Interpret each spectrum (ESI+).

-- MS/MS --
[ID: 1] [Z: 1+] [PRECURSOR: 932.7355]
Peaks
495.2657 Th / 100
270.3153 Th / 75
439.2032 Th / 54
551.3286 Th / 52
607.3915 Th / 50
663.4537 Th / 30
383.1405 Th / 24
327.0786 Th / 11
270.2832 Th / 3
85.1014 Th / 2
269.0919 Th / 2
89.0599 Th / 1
Unassigned. Observed at 346 s.

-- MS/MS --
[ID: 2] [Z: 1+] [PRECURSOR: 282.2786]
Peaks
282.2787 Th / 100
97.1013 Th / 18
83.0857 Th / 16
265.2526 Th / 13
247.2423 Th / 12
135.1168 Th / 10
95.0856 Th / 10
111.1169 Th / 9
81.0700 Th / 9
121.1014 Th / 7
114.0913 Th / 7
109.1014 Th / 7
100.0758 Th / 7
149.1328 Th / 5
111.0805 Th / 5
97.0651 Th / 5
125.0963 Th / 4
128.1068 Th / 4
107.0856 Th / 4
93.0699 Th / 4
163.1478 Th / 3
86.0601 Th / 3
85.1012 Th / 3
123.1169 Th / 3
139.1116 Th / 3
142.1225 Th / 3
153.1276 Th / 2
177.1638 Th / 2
Ion formula C18H36NO+; adduct and structure open. Class: Fatty Acyls. May be an in-source fragment. (p = 1.00). Observed at 347 s.

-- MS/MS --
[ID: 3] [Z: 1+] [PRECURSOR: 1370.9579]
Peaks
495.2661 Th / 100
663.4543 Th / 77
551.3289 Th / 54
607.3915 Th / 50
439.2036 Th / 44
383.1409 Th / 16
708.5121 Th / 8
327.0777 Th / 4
Unassigned. Observed at 348 s.

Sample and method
Species: Amycolatopsis
Instrument: Q-Exactive
Study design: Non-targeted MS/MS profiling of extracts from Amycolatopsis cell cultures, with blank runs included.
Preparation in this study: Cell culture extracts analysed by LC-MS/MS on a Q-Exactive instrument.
Method: Q-Exactive LC-MS/MS
Material: cell culture extract
Project: Amycolatopsis Extracts
